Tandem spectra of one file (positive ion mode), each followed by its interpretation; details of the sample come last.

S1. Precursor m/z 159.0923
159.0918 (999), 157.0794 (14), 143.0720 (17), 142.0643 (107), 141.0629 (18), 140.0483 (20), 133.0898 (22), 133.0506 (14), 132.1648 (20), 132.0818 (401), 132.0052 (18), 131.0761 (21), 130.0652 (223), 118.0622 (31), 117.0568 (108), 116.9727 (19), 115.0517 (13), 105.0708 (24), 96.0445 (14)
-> C10H11N2+; most likely C10H10N2 as [M+H]+. No structure assigned. Estimated probability 0.93. RT 52 s.
Peaks:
159.0918: C10H11N2+ precursor
142.0643: C10H8N+ loss of NH3
132.0818: C9H10N+ loss of HCN
130.0652: C9H8N+ loss of CH3N
105.0708: C8H9+ loss of C2H2N2
Chance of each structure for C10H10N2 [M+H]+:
1,2,3,4-tetrahydropyrrolo[2,3-b]indole, c1ccc2c3c([nH]c2c1)NCC3 29%
4-(1H-pyridin-4-ylidene)-1H-pyridine, C1=CC(=C2C=CNC=C2)C=CN1 7%
3-(aziridin-2-yl)-1H-indole, c1ccc2c(C3CN3)c[nH]c2c1 5%
1,2,3,4-tetrahydropyrrolo[3,4-b]indole, c1ccc2c3c([nH]c2c1)CNC3 5%
2-(1H-indol-3-yl)ethanimine, N=CCc1c[nH]c2ccccc12 4%
something else 50%

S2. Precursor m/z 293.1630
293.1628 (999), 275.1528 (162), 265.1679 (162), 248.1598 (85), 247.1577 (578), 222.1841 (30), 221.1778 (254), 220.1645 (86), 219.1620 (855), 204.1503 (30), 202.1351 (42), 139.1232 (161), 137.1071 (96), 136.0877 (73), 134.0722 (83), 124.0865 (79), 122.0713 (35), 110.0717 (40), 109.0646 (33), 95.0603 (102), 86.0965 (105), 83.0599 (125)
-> Composition C14H21N4O3+; not identified further. Likely class: Carboxylic acids and derivatives. Estimated probability 0.99. RT 53 s.
Peaks:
293.1628: C14H21N4O3+ precursor
275.1528: C14H19N4O2+ loss of H2O
265.1679: C13H21N4O2+ loss of CO
247.1577: C13H19N4O+ loss of CH2O2
221.1778: C12H21N4+ loss of C2O3
219.1620: C12H19N4+ loss of C2H2O3
202.1351: C12H16N3+ loss of C2H5NO3
139.1232: C8H15N2+
137.1071: C8H13N2+
136.0877: C7H10N3+
134.0722: C7H8N3+
124.0865: C6H10N3+
122.0713: C6H8N3+
110.0717: C5H8N3+
95.0603: C5H7N2+
86.0965: C5H12N+
83.0599: C4H7N2+
Chance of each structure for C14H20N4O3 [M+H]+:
CC(C)CC1NC=CN(C(Cc2cnc[nH]2)C(=O)O)C1=O (in silico) 10%
something else 90%

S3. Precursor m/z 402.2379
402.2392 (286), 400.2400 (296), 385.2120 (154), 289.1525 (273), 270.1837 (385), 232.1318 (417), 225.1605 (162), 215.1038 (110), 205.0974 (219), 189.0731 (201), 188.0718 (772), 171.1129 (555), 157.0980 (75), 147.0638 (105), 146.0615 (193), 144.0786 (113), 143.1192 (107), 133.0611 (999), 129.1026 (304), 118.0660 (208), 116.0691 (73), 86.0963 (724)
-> C17H32N5O6+; most likely C17H31N5O6 as [M+H]+. No structure assigned. Likely class: Polypeptides. Estimated probability 0.96. RT 55 s.
Peaks:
402.2392: C17H32N5O6+ precursor
385.2120: C17H29N4O6+ loss of NH3
270.1837: C13H24N3O3+
225.1605: C12H21N2O2+
215.1038: C9H15N2O4+
205.0974: C11H13N2O2+
188.0718: C11H10NO2+
171.1129: C8H15N2O2+
157.0980: C7H13N2O2+
146.0615: C9H8NO+
143.1192: C7H15N2O+
133.0611: C4H9N2O3+
129.1026: C6H13N2O+
118.0660: C8H8N+
86.0963: C5H12N+

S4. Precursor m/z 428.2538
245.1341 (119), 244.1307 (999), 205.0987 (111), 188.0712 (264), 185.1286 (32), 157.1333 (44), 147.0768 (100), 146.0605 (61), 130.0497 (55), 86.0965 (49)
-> C19H34N5O6+; most likely C19H33N5O6 as [M+H]+. No structure assigned. Estimated probability 0.97. RT 56 s.
Peaks:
244.1307: C10H18N3O4+
205.0987: C11H13N2O2+
188.0712: C11H10NO2+
157.1333: C8H17N2O+
147.0768: C5H11N2O3+
146.0605: C9H8NO+
130.0497: C5H8NO3+
86.0965: C5H12N+
Chance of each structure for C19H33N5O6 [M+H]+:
CC(C)CC(NC(=O)C(C)N)C(=O)N1CCCC1C(=O)NC(CCC(N)=O)C(=O)O (in silico) 13%
CCC(C)C(NC(=O)C(C)N)C(=O)N1CCCC1C(=O)NC(CCC(N)=O)C(=O)O (in silico) 8%
something else 79%

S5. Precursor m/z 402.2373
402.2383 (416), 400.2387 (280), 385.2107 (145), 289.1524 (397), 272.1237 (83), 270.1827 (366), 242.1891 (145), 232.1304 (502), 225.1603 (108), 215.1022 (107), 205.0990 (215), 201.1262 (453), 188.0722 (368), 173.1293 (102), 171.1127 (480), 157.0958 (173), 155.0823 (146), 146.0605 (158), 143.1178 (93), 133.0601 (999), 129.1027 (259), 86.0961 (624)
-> C17H32N5O6+; most likely C17H31N5O6 as [M+H]+. No structure assigned. Likely class: Polypeptides. Estimated probability 0.97. RT 57 s.
Peaks:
402.2383: C17H32N5O6+ precursor
385.2107: C17H29N4O6+ loss of NH3
289.1524: C11H21N4O5+
272.1237: C11H18N3O5+
270.1827: C13H24N3O3+
232.1304: C9H18N3O4+
225.1603: C12H21N2O2+
215.1022: C9H15N2O4+
205.0990: C11H13N2O2+
188.0722: C11H10NO2+
173.1293: C8H17N2O2+
171.1127: C8H15N2O2+
155.0823: C7H11N2O2+
146.0605: C9H8NO+
143.1178: C7H15N2O+
133.0601: C4H9N2O3+
129.1027: C6H13N2O+
86.0961: C5H12N+
Chance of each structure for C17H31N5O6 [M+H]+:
CCC(C)C(N)C(=O)NCC(=O)NC(C(=O)NC(CC(N)=O)C(=O)O)C(C)C (in silico) 7%
CC(C)CC(N)C(=O)NCC(=O)NC(C(=O)NC(CC(N)=O)C(=O)O)C(C)C (in silico) 5%
something else 88%

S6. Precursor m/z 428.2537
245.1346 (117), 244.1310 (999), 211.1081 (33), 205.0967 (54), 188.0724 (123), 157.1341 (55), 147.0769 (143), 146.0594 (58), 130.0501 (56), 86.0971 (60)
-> C19H34N5O6+; most likely C19H33N5O6 as [M+H]+. No structure assigned. Likely class: Polypeptides. Estimated probability 0.97. RT 57 s.
Peaks:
244.1310: C10H18N3O4+
205.0967: C11H13N2O2+
188.0724: C11H10NO2+
157.1341: C8H17N2O+
147.0769: C5H11N2O3+
130.0501: C5H8NO3+
86.0971: C5H12N+
Chance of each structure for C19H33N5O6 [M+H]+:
CC(C)CC(NC(=O)C(C)N)C(=O)N1CCCC1C(=O)NC(CCC(N)=O)C(=O)O (in silico) 13%
CCC(C)C(NC(=O)C(C)N)C(=O)N1CCCC1C(=O)NC(CCC(N)=O)C(=O)O (in silico) 8%
something else 79%

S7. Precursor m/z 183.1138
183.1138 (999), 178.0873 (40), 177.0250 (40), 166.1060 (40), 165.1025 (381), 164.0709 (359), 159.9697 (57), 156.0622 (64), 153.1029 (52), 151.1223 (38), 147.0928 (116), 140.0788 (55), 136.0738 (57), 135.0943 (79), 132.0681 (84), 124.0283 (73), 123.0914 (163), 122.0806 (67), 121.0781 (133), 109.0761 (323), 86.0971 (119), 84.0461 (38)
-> Composition C9H15N2O2+; not identified further. Estimated probability 0.99. RT 57 s.
Peaks:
183.1138: C9H15N2O2+ precursor
165.1025: C9H13N2O+ loss of H2O
153.1029: C8H13N2O+ loss of CH2O
147.0928: C9H11N2+ loss of 2 H2O
123.0914: C7H11N2+ loss of C2H4O2
121.0781: C7H9N2+ loss of C2H6O2
109.0761: C6H9N2+ loss of C3H6O2
86.0971: C5H12N+ loss of C4H3NO2
84.0461: C4H6NO+ loss of C5H9NO

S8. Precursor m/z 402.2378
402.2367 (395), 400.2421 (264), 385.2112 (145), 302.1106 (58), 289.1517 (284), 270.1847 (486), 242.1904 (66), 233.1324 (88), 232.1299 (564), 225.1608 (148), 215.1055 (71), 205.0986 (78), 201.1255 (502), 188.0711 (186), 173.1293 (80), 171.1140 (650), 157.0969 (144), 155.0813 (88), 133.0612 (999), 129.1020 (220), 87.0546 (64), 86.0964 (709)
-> C17H32N5O6+; most likely C17H31N5O6 as [M+H]+. No structure assigned. Estimated probability 0.98. RT 57 s.
Peaks:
402.2367: C17H32N5O6+ precursor
385.2112: C17H29N4O6+ loss of NH3
302.1106: C10H16N5O6+
289.1517: C11H21N4O5+
232.1299: C9H18N3O4+
225.1608: C12H21N2O2+
205.0986: C11H13N2O2+
201.1255: C9H17N2O3+
188.0711: C11H10NO2+
173.1293: C8H17N2O2+
171.1140: C8H15N2O2+
157.0969: C7H13N2O2+
155.0813: C7H11N2O2+
133.0612: C4H9N2O3+
129.1020: C6H13N2O+
87.0546: C3H7N2O+
86.0964: C5H12N+
Chance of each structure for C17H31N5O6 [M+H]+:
CCC(C)C(N)C(=O)NCC(=O)NC(C(=O)NC(CC(N)=O)C(=O)O)C(C)C (in silico) 7%
CC(C)CC(N)C(=O)NCC(=O)NC(C(=O)NC(CC(N)=O)C(=O)O)C(C)C (in silico) 5%
something else 88%

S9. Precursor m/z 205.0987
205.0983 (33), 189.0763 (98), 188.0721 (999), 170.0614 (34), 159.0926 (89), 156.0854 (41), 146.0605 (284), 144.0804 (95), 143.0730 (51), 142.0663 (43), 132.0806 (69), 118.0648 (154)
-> C11H12N2O2, seen as [M+H]+. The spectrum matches Tryptophan, NC(Cc1c[nH]c2ccccc12)C(=O)O (MSI level 2). Ambiguous: O=C(O)CNCc1c[nH]c2ccccc12 fits too. Co-elutes with S5, which gives this ion as a fragment: possibly formed in the source. RT 59 s.
Peaks:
205.0983: C11H13N2O2+ precursor
188.0721: C11H10NO2+ loss of NH3
170.0614: C11H8NO+ loss of H2O + NH3
159.0926: C10H11N2+ loss of CH2O2
146.0605: C9H8NO+ loss of C2H5NO
144.0804: C10H10N+ loss of CH3NO2
142.0663: C10H8N+ loss of CH5NO2
132.0806: C9H10N+ loss of C2H3NO2
118.0648: C8H8N+ loss of C3H5NO2

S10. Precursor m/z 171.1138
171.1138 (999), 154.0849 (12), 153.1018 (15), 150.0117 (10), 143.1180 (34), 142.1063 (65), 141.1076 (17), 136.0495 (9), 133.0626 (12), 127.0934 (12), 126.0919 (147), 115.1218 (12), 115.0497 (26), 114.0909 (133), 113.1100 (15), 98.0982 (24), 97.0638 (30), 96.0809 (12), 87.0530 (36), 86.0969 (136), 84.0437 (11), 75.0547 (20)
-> C8H15N2O2+; most likely C8H14N2O2 as [M+H]+. No structure assigned. Likely class: Carboxylic acids and derivatives. Estimated probability 0.95. RT 62 s.
Peaks:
171.1138: C8H15N2O2+ precursor
153.1018: C8H13N2O+ loss of H2O
143.1180: C7H15N2O+ loss of CO
126.0919: C7H12NO+ loss of CH3NO
115.1218: C6H15N2+ loss of C2O2
115.0497: C4H7N2O2+ loss of C4H8
114.0909: C6H12NO+ loss of C2H3NO
98.0982: C6H12N+ loss of C2H3NO2
97.0638: C6H9O+ loss of C2H6N2O
96.0809: C6H10N+ loss of C2H5NO2
86.0969: C5H12N+ loss of C3H3NO2
84.0437: C4H6NO+ loss of C4H9NO
75.0547: C2H7N2O+ loss of C6H8O
Chance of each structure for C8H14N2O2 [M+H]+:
3-(2-methylpropyl)piperazine-2,5-dione, CC(C)CC1NC(=O)CNC1=O 35%
CCC(C)C1NC(=O)CNC1=O 15%
something else 50%

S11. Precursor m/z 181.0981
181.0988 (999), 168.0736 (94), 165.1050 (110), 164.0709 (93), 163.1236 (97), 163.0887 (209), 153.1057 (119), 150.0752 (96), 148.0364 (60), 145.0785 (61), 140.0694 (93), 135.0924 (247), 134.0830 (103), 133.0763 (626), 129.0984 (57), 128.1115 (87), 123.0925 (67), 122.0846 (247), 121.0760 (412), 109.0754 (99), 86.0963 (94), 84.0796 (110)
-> Composition C9H13N2O2+; not identified further. Estimated probability 0.97. RT 62 s.
Peaks:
181.0988: C9H13N2O2+ precursor
164.0709: C9H10NO2+ loss of NH3
163.0887: C9H11N2O+ loss of H2O
140.0694: C7H10NO2+ loss of C2H3N
135.0924: C8H11N2+ loss of CH2O2
133.0763: C8H9N2+ loss of CH4O2
123.0925: C7H11N2+ loss of C2H2O2
121.0760: C7H9N2+ loss of C2H4O2
109.0754: C6H9N2+ loss of C3H4O2
84.0796: C5H10N+ loss of C4H3NO2

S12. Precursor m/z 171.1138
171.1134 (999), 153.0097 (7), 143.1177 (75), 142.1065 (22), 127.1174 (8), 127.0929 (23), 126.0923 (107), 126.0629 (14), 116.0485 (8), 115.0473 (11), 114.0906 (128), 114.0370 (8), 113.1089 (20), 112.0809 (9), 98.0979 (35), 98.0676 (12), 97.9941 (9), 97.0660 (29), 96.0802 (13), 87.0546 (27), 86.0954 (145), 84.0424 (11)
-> C8H15N2O2+; most likely C8H14N2O2 as [M+H]+. No structure assigned. Estimated probability 0.95. RT 63 s.
Peaks:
171.1134: C8H15N2O2+ precursor
143.1177: C7H15N2O+ loss of CO
126.0923: C7H12NO+ loss of CH3NO
114.0906: C6H12NO+ loss of C2H3NO
113.1089: C6H13N2+ loss of C2H2O2
98.0979: C6H12N+ loss of C2H3NO2
97.0660: C6H9O+ loss of C2H6N2O
96.0802: C6H10N+ loss of C2H5NO2
87.0546: C3H7N2O+ loss of C5H8O
86.0954: C5H12N+ loss of C3H3NO2
Chance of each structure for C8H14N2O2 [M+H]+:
3-(2-methylpropyl)piperazine-2,5-dione, CC(C)CC1NC(=O)CNC1=O 35%
CCC(C)C1NC(=O)CNC1=O 15%
something else 50%

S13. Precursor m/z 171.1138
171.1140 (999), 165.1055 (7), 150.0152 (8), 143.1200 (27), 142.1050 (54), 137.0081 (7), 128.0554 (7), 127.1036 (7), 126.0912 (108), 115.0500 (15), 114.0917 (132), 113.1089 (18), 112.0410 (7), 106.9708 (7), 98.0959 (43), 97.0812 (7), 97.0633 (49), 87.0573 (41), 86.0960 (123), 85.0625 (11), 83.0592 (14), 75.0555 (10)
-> C8H15N2O2+; most likely C8H14N2O2 as [M+H]+. No structure assigned. Estimated probability 0.96. RT 64 s.
Peaks:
171.1140: C8H15N2O2+ precursor
143.1200: C7H15N2O+ loss of CO
126.0912: C7H12NO+ loss of CH3NO
115.0500: C4H7N2O2+ loss of C4H8
114.0917: C6H12NO+ loss of C2H3NO
113.1089: C6H13N2+ loss of C2H2O2
112.0410: C5H6NO2+ loss of C3H9N
98.0959: C6H12N+ loss of C2H3NO2
86.0960: C5H12N+ loss of C3H3NO2
83.0592: C4H7N2+ loss of C4H8O2
75.0555: C2H7N2O+ loss of C6H8O
Chance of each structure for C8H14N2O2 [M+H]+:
3-(2-methylpropyl)piperazine-2,5-dione, CC(C)CC1NC(=O)CNC1=O 35%
CCC(C)C1NC(=O)CNC1=O 15%
something else 50%

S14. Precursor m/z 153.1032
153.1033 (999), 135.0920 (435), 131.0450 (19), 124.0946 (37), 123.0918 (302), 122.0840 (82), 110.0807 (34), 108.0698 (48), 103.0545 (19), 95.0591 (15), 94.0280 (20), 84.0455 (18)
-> C8H13N2O+; most likely C8H12N2O as [M+H]+. No structure assigned. Estimated probability 0.95. RT 64 s.
Peaks:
153.1033: C8H13N2O+ precursor
135.0920: C8H11N2+ loss of H2O
123.0918: C7H11N2+ loss of CH2O
94.0280: C5H4NO+ loss of C3H9N
84.0455: C4H6NO+ loss of C4H7N
Chance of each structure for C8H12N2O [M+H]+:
2-(3,6-dimethylpyrazin-2-yl)ethanol, Cc1cnc(C)c(CCO)n1 30%
2-(5,6-dimethylpyrazin-2-yl)ethanol, Cc1ncc(CCO)nc1C 7%
Cc1cnc(CCO)c(C)n1 (in silico) 6%
something else 57%

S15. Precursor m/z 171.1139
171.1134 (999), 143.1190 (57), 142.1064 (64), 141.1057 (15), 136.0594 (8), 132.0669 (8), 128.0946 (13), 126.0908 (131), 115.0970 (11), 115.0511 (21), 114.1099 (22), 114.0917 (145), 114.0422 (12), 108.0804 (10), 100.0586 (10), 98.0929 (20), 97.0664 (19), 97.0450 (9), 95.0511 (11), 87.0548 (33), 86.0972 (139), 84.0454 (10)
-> C8H15N2O2+; most likely C8H14N2O2 as [M+H]+. No structure assigned. Estimated probability 0.96. RT 65 s.
Peaks:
171.1134: C8H15N2O2+ precursor
143.1190: C7H15N2O+ loss of CO
126.0908: C7H12NO+ loss of CH3NO
115.0511: C4H7N2O2+ loss of C4H8
114.0917: C6H12NO+ loss of C2H3NO
108.0804: C7H10N+ loss of CH5NO2
97.0664: C6H9O+ loss of C2H6N2O
95.0511: C6H7O+ loss of C2H8N2O
87.0548: C3H7N2O+ loss of C5H8O
86.0972: C5H12N+ loss of C3H3NO2
84.0454: C4H6NO+ loss of C4H9NO
Chance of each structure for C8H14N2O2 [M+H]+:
3-(2-methylpropyl)piperazine-2,5-dione, CC(C)CC1NC(=O)CNC1=O 35%
CCC(C)C1NC(=O)CNC1=O 15%
something else 50%

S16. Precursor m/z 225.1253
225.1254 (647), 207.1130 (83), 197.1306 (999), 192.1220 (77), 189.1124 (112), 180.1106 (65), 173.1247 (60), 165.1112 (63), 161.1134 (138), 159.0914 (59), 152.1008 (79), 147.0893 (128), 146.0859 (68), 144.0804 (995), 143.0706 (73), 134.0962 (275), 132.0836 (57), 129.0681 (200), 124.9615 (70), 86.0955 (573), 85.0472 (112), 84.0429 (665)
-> Composition C11H17N2O3+; not identified further. Estimated probability 0.98. RT 65 s.
Peaks:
225.1254: C11H17N2O3+ precursor
207.1130: C11H15N2O2+ loss of H2O
197.1306: C10H17N2O2+ loss of CO
159.0914: C10H11N2+ loss of CH6O3
144.0804: C10H10N+ loss of CH7NO3
143.0706: C7H11O3+ loss of C4H6N2
134.0962: C9H12N+ loss of C2H5NO3
86.0955: C5H12N+
Chance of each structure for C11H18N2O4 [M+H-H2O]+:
Pyroglutamylleucine, CC(C)CC(NC(=O)C1CCC(=O)N1)C(=O)O 17%
CC(C)CC1NC(=O)C(CCC(=O)O)NC1=O 6%
3-(5-butan-2-yl-3,6-dioxopiperazin-2-yl)propanoic acid, CCC(C)C1NC(=O)C(CCC(=O)O)NC1=O 4%
something else 73%

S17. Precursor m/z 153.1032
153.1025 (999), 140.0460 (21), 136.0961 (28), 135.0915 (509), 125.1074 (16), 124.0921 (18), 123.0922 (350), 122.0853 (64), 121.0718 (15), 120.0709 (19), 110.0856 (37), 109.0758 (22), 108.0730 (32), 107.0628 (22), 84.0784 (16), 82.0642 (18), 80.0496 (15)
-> C8H13N2O+; most likely C8H12N2O as [M+H]+. No structure assigned. Estimated probability 0.95. RT 65 s.
Peaks:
153.1025: C8H13N2O+ precursor
135.0915: C8H11N2+ loss of H2O
123.0922: C7H11N2+ loss of CH2O
109.0758: C6H9N2+ loss of C2H4O
Chance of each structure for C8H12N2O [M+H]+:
2-(3,6-dimethylpyrazin-2-yl)ethanol, Cc1cnc(C)c(CCO)n1 30%
2-(5,6-dimethylpyrazin-2-yl)ethanol, Cc1ncc(CCO)nc1C 7%
Cc1cnc(CCO)c(C)n1 (in silico) 6%
something else 57%

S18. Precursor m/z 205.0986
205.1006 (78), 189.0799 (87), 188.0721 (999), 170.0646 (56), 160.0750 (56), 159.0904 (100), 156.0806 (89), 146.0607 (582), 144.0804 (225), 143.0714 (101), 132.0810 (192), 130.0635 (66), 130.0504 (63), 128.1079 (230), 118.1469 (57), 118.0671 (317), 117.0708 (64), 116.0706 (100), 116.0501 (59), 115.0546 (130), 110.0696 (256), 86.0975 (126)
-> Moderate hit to Tryptophan, c1[nH]c2ccccc2c1CC(N)C(=O)O; C11H12N2O2 as [M+H]+. The formula is firmer than the structure. RT 65 s.
Peaks:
188.0721: C11H10NO2+ loss of NH3
160.0750: C10H10NO+ loss of CH3NO
146.0607: C9H8NO+ loss of C2H5NO
144.0804: C10H10N+ loss of CH3NO2
132.0810: C9H10N+ loss of C2H3NO2
118.0671: C8H8N+ loss of C3H5NO2
117.0708: C9H9+ loss of C2H4N2O2
115.0546: C9H7+ loss of C2H6N2O2

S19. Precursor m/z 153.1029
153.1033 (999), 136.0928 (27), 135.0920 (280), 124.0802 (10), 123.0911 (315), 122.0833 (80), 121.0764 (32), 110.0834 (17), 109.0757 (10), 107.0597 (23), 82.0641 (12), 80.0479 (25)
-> Composition C8H13N2O+; not identified further. Estimated probability 1.00. RT 66 s.
Peaks:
153.1033: C8H13N2O+ precursor
135.0920: C8H11N2+ loss of H2O
123.0911: C7H11N2+ loss of CH2O
121.0764: C7H9N2+ loss of CH4O
107.0597: C6H7N2+ loss of C2H6O

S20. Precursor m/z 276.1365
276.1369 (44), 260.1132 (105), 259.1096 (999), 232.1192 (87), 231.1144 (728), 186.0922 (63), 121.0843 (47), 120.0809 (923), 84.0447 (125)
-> Composition C14H18N3O3+; not identified further. Likely class: Carboxylic acids and derivatives. Estimated probability 1.00. RT 70 s.
Peaks:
276.1369: C14H18N3O3+ precursor
259.1096: C14H15N2O3+ loss of NH3
231.1144: C13H15N2O2+ loss of CH3NO
186.0922: C12H12NO+ loss of C2H6N2O2
120.0809: C8H10N+
84.0447: C4H6NO+
Chance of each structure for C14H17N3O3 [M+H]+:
Cyclo(S-Phe-S-Gln), NC(=O)CCC1NC(=O)C(Cc2ccccc2)NC1=O 30%
something else 70%

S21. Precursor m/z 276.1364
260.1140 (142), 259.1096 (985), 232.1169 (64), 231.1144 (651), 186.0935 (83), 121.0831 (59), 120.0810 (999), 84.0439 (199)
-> Composition C14H18N3O3+; not identified further. Estimated probability 1.00. RT 71 s.
Peaks:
259.1096: C14H15N2O3+ loss of NH3
231.1144: C13H15N2O2+ loss of CH3NO
186.0935: C12H12NO+ loss of C2H6N2O2
120.0810: C8H10N+
84.0439: C4H6NO+
Chance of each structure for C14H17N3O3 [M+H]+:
Cyclo(S-Phe-S-Gln), NC(=O)CCC1NC(=O)C(Cc2ccccc2)NC1=O 30%
something else 70%

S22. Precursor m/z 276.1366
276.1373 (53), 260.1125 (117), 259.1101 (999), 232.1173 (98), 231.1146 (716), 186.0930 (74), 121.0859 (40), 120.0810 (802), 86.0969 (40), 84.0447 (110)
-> Composition C14H18N3O3+; not identified further. Estimated probability 1.00. RT 72 s.
Peaks:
276.1373: C14H18N3O3+ precursor
259.1101: C14H15N2O3+ loss of NH3
231.1146: C13H15N2O2+ loss of CH3NO
186.0930: C12H12NO+ loss of C2H6N2O2
120.0810: C8H10N+
84.0447: C4H6NO+
Chance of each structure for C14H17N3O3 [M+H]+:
Cyclo(S-Phe-S-Gln), NC(=O)CCC1NC(=O)C(Cc2ccccc2)NC1=O 30%
something else 70%

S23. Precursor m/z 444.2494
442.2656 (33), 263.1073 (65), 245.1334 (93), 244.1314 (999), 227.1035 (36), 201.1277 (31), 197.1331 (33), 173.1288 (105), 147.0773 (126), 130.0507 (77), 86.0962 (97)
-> C19H34N5O7+; most likely C19H33N5O7 as [M+H]+. No structure assigned. Estimated probability 0.96. RT 73 s.
Peaks:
173.1288: C8H17N2O2+
147.0773: C5H11N2O3+
130.0507: C5H8NO3+
86.0962: C5H12N+
Chance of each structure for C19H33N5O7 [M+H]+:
CCC(C)C(NC(=O)C(N)CO)C(=O)N1CCCC1C(=O)NC(CCC(N)=O)C(=O)O (in silico) 13%
CC(C)CC(NC(=O)C(N)CO)C(=O)N1CCCC1C(=O)NC(CCC(N)=O)C(=O)O (in silico) 6%
something else 81%

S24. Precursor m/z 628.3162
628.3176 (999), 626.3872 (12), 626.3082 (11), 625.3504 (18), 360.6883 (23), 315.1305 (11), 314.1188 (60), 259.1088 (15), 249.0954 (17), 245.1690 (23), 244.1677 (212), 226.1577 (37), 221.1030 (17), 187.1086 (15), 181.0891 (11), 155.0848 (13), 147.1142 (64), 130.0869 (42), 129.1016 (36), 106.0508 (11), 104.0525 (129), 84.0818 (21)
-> C27H46N7O8S+; most likely C27H45N7O8S as [M+H]+. No structure assigned. Estimated probability 0.92. RT 73 s.
Peaks:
628.3176: C27H46N7O8S+ precursor
187.1086: C8H15N2O3+
155.0848: C12H11+
147.1142: C6H15N2O2+
130.0869: C6H12NO2+
129.1016: C6H13N2O+
106.0508: C3H8NO3+
104.0525: C4H10NS+
84.0818: C5H10N+
Chance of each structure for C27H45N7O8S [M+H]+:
CSCCC(NC(=O)C(C)NC(=O)C1CCC(=O)N1)C(=O)NC(C)C(=O)N1CCCC1C(=O)NC(CCCCN)C(=O)O (in silico) 20%
something else 80%

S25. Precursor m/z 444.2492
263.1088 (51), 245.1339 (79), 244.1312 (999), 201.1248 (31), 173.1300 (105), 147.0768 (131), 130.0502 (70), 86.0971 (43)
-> C19H34N5O7+; most likely C19H33N5O7 as [M+H]+. No structure assigned. Estimated probability 0.98. RT 75 s.
Peaks:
244.1312: C10H18N3O4+
173.1300: C8H17N2O2+
147.0768: C5H11N2O3+
130.0502: C5H8NO3+
86.0971: C5H12N+
Chance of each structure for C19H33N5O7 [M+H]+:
CCC(C)C(NC(=O)C(N)CO)C(=O)N1CCCC1C(=O)NC(CCC(N)=O)C(=O)O (in silico) 13%
CC(C)CC(NC(=O)C(N)CO)C(=O)N1CCCC1C(=O)NC(CCC(N)=O)C(=O)O (in silico) 6%
something else 81%

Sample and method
Organism: Staphylococcus simulans
Instrument: maXis 4G
Sample: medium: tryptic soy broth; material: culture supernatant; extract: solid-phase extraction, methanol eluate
Study: AMG Bloom Attack
Keywords: bacteria, cultures, bloom
Accession: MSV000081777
